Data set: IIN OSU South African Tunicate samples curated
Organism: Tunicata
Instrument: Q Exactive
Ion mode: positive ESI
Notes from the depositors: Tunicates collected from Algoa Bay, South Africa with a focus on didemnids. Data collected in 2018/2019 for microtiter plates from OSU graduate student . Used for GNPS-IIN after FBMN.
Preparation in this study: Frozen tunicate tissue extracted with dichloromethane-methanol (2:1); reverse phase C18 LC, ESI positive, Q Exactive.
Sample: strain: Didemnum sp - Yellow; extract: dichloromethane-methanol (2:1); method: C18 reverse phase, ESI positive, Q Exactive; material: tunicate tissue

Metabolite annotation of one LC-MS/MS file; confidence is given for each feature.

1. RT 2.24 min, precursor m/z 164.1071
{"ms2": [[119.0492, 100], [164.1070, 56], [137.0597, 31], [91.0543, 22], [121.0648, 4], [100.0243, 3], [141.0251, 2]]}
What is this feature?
Ion formula C10H14NO+; adduct and structure open.
Peak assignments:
- 164.1070 precursor
- 121.0648 C8H9O+ (C2H5N lost)
- 119.0492 C8H7O+ (C2H7N lost)
- 91.0543 C7H7+ (C3H7NO lost)
Structure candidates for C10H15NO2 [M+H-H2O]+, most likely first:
- 0.20 N,N-Dimethyldopamine, CN(C)CCc1ccc(O)c(O)c1
- 0.80 other

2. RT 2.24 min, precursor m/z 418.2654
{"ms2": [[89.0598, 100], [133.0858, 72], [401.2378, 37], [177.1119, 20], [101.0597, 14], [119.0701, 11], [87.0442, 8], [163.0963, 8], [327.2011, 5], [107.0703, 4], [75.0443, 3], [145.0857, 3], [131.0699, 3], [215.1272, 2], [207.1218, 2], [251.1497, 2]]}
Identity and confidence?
C17H40NO10+; most likely C17H36O10 as [M+NH4]+. No structure assigned. Class: Glycerolipids.
Peak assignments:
- 401.2378 C17H37O10+ (NH3 lost)
- 327.2011 C14H31O8+ (C3H9NO2 lost)
- 177.1119 C8H17O4+
- 163.0963 C7H15O4+
- 133.0858 C6H13O3+
- 119.0701 C5H11O3+
- 101.0597 C5H9O2+
- 89.0598 C4H9O2+
- 87.0442 C4H7O2+
Structure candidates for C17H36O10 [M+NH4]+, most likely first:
- 0.08 OCCOCCOCCOCCOCCOCC(O)COCCOCCO (in silico)
- 0.07 OCCOCCOCCOCCOCC(O)COCCOCCOCCO (in silico)
- 0.85 other

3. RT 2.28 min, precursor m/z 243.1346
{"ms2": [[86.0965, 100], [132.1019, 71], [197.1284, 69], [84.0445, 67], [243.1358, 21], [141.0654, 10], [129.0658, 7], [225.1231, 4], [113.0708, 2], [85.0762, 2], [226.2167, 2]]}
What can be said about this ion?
C11H19N2O4+; most likely C11H18N2O4 as [M+H]+. No structure assigned. Class: Carboxylic acids and derivatives.
Peak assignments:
- 243.1358 precursor
- 197.1284 C10H17N2O2+ (CH2O2 lost)
- 141.0654 C6H9N2O2+
- 132.1019 C6H14NO2+
- 129.0658 C5H9N2O2+
- 86.0965 C5H12N+
- 84.0445 C4H6NO+
Structure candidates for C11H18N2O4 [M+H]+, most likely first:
- 0.07 3-(5-butan-2-yl-3,6-dioxopiperazin-2-yl)propanoic acid, CCC(C)C1NC(=O)C(CCC(=O)O)NC1=O
- 0.06 PyroglutamylIsoleucine, CCC(C)C(NC(=O)C1CCC(=O)N1)C(=O)O
- 0.05 Pyroglutamylleucine, CC(C)CC(NC(=O)C1CCC(=O)N1)C(=O)O
- 0.82 other

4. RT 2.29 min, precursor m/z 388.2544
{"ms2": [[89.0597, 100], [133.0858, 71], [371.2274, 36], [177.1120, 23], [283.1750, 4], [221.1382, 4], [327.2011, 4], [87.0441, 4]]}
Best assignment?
[M+NH4]+ of C16H34O9: Octaethylene glycol, OCCOCCOCCOCCOCCOCCOCCOCCO.
Peak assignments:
- 371.2274 C16H35O9+ (NH3 lost)
- 177.1120 C8H17O4+ from *CCOCCOCCOCCO
- 133.0858 C6H13O3+ from *CCOCCOCCO
- 89.0597 C4H9O2+ from *CCOCCO
Structure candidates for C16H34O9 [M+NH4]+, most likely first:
- 0.92 Octaethylene glycol, OCCOCCOCCOCCOCCOCCOCCOCCO
- 0.08 other

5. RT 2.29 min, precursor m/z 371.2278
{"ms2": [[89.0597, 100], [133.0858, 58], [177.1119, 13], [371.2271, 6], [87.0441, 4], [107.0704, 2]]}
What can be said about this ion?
[M+H]+ of C16H34O9: Octaethylene glycol, OCCOCCOCCOCCOCCOCCOCCOCCO. Class: Organooxygen compounds.
Peak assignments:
- 371.2271 precursor
- 177.1119 C8H17O4+ from *CCOCCOCCOCCO
- 133.0858 C6H13O3+ from *CCOCCOCCO
- 89.0597 C4H9O2+ from *CCOCCO
- 87.0441 C4H7O2+
Structure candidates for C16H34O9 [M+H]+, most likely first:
- 0.92 Octaethylene glycol, OCCOCCOCCOCCOCCOCCOCCOCCO
- 0.08 other

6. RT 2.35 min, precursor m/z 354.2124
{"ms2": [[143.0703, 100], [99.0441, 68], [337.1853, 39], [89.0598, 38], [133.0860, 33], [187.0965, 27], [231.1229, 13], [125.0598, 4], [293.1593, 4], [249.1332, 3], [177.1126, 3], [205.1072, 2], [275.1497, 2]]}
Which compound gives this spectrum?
C15H32NO8+; most likely C15H28O8 as [M+NH4]+. No structure assigned.
Peak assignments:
- 337.1853 C15H29O8+ (NH3 lost)
- 187.0965 C9H15O4+
- 143.0703 C7H11O3+
- 133.0860 C6H13O3+
- 125.0598 C7H9O2+
- 99.0441 C5H7O2+
- 89.0598 C4H9O2+

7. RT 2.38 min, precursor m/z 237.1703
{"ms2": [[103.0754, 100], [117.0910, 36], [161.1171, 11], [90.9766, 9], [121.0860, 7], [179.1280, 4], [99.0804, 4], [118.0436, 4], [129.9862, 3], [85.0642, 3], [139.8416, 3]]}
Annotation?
C11H25O5+; most likely C11H24O5 as [M+H]+. No structure assigned.
Peak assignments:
- 179.1280 C8H19O4+ (C3H6O lost)
- 161.1171 C8H17O3+ (C3H8O2 lost)
- 121.0860 C5H13O3+
- 117.0910 C6H13O2+
- 103.0754 C5H11O2+
Structure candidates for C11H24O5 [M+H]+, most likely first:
- 0.29 CC(O)COC(C)COC(C)COCCO
- 0.06 CC(CO)OCC(C)OCC(C)OCCO (in silico)
- 0.65 other

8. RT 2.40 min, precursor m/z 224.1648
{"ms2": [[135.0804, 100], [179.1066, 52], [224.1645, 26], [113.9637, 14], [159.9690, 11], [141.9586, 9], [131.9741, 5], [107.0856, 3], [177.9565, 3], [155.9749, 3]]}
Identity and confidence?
Ion formula C13H22NO2+; adduct and structure open.
Peak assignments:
- 224.1645 precursor
- 179.1066 C11H15O2+ (C2H7N lost)
- 135.0804 C9H11O+ (C4H11NO lost)

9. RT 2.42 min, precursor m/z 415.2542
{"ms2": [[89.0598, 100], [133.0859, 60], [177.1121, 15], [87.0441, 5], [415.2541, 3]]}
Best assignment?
Tentative: Nonaethylene glycol (C18H38O10, [M+H]+), OCCOCCOCCOCCOCCOCCOCCOCCOCCO, or a close isomer.
Peak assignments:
- 415.2541 precursor
- 177.1121 C8H17O4+
- 133.0859 C6H13O3+
- 89.0598 C4H9O2+
- 87.0441 C4H7O2+

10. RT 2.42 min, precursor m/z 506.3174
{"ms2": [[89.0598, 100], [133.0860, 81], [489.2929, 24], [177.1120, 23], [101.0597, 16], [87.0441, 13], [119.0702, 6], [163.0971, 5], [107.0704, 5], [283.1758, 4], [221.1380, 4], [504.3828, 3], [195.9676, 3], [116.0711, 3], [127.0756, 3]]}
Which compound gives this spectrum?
C21H48NO12+; most likely C21H44O12 as [M+NH4]+. No structure assigned.
Peak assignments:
- 489.2929 C21H45O12+ (NH3 lost)
- 283.1758 C12H27O7+
- 177.1120 C8H17O4+
- 163.0971 C7H15O4+
- 133.0860 C6H13O3+
- 119.0702 C5H11O3+
- 107.0704 C4H11O3+
- 101.0597 C5H9O2+
- 89.0598 C4H9O2+
- 87.0441 C4H7O2+
Structure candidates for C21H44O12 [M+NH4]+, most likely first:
- 0.06 OCCOCCOCCOCCOCCOCC(O)COCCOCCOCCOCCO (in silico)
- 0.06 OCCOCCOCCOCCOCCOCCOCC(O)COCCOCCOCCO (in silico)
- 0.88 other

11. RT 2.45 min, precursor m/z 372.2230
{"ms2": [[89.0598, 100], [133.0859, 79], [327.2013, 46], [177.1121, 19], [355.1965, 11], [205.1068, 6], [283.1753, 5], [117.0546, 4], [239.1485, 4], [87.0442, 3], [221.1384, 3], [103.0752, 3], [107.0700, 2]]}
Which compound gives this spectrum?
C15H34NO9+; most likely C15H30O9 as [M+NH4]+. No structure assigned. Class: Carboxylic acids and derivatives.
Peak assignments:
- 355.1965 C15H31O9+ (NH3 lost)
- 327.2013 C14H31O8+ (CH3NO lost)
- 283.1753 C12H27O7+ (C3H7NO2 lost)
- 177.1121 C8H17O4+
- 133.0859 C6H13O3+
- 117.0546 C5H9O3+
- 89.0598 C4H9O2+
Structure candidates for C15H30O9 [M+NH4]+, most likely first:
- 0.43 O=C(O)CCOCCOCCOCCOCCOCCOCCO
- 0.09 COC(=O)COCCOCCOCCOCCOCCOCCO
- 0.48 other

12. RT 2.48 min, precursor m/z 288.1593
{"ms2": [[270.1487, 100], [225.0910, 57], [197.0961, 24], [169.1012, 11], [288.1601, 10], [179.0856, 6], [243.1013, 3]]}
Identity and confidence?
Tentative composition C17H22NO3+.
Peak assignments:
- 288.1601 precursor
- 270.1487 C17H20NO2+ (H2O lost)
- 225.0910 C15H13O2+ (C2H9NO lost)
- 197.0961 C14H13O+ (C3H9NO2 lost)
- 179.0856 C14H11+
- 169.1012 C13H13+
Structure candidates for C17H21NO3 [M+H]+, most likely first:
- 0.12 galanthamine, COc1ccc2c3c1OC1CC(O)C=CC31CCN(C)C2
- 0.88 other

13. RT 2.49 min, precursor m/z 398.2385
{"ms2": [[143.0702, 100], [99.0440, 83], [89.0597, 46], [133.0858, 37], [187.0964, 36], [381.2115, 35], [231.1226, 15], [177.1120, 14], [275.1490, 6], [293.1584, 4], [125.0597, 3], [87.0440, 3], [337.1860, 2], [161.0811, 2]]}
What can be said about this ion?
C17H36NO9+; most likely C17H32O9 as [M+NH4]+. No structure assigned.
Peak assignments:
- 381.2115 C17H33O9+ (NH3 lost)
- 293.1584 C13H25O7+
- 187.0964 C9H15O4+
- 177.1120 C8H17O4+
- 143.0702 C7H11O3+
- 133.0858 C6H13O3+
- 99.0440 C5H7O2+
- 89.0597 C4H9O2+
Structure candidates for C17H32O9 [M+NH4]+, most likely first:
- 0.18 C=CC(=O)OCCOCCOCCOCCOCCOCCOCCO
- 0.82 other

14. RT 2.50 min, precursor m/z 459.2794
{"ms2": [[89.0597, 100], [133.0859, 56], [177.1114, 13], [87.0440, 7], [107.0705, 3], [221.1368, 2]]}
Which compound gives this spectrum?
[M+H]+ of C20H42O11: decaethylene glycol, OCCOCCOCCOCCOCCOCCOCCOCCOCCOCCO. Class: Organooxygen compounds.
Peak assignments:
- 177.1114 C8H17O4+ from *CCOCCOCCOCCO
- 133.0859 C6H13O3+ from *CCOCCOCCO
- 89.0597 C4H9O2+ from *CCOCCO
- 87.0440 C4H7O2+
Structure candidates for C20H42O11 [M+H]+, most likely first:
- 0.92 decaethylene glycol, OCCOCCOCCOCCOCCOCCOCCOCCOCCOCCO
- 0.08 other

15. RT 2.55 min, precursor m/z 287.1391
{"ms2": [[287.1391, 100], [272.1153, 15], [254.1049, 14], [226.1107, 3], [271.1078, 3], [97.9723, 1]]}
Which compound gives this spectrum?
C16H19N2O3+; most likely C16H18N2O3 as [M+H]+. No structure assigned.
Peak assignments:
- 287.1391 precursor
- 272.1153 C15H16N2O3+•
- 271.1078 C15H15N2O3+ (CH4 lost)
- 254.1049 C15H14N2O2+•
- 226.1107 C14H14N2O+•
Structure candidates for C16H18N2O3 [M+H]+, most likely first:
- 0.43 COc1ccc(-c2nn(C)c3c2C(=O)CCC3)cc1OC
- 0.57 other

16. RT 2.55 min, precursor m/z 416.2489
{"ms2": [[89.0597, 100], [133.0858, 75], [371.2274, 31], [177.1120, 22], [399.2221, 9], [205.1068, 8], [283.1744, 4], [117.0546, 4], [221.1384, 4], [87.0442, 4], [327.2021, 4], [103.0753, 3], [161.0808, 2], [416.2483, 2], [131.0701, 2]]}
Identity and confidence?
C17H38NO10+; most likely C17H34O10 as [M+NH4]+. No structure assigned.
Peak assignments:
- 416.2483 precursor
- 399.2221 C17H35O10+ (NH3 lost)
- 371.2274 C16H35O9+ (CH3NO lost)
- 283.1744 C12H27O7+
- 205.1068 C9H17O5+
- 177.1120 C8H17O4+
- 133.0858 C6H13O3+
- 89.0597 C4H9O2+
Structure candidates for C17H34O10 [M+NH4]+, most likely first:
- 0.20 O=COCCOCCOCCOCCOCCOCCOCCOCCO (in silico)
- 0.80 other

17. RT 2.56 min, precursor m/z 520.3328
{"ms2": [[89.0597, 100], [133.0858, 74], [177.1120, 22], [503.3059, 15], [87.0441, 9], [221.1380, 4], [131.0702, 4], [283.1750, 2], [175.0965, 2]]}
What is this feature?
Neutral formula C22H46O12 ([M+NH4]+); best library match undecaethylene glycol, SMILES OCCOCCOCCOCCOCCOCCOCCOCCOCCOCCOCCO.
Peak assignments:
- 503.3059 C22H47O12+ (NH3 lost)
- 221.1380 C10H21O5+ from *CCOCCOCCOCCOCCO
- 177.1120 C8H17O4+ from *CCOCCOCCOCCO
- 175.0965 C8H15O4+
- 133.0858 C6H13O3+ from *CCOCCOCCO
- 131.0702 C6H11O3+
- 89.0597 C4H9O2+ from *CCOCCO
- 87.0441 C4H7O2+

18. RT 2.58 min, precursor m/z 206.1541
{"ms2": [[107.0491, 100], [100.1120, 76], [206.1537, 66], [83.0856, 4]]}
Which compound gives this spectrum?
C13H20NO+; most likely C13H19NO as [M+H]+. No structure assigned.
Peak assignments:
- 206.1537 precursor
- 107.0491 C7H7O+ (C6H13N lost)
- 100.1120 C6H14N+
Structure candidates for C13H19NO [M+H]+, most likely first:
- 0.46 2-[(cyclohexylamino)methyl]phenol, Oc1ccccc1CNC1CCCCC1
- 0.54 other
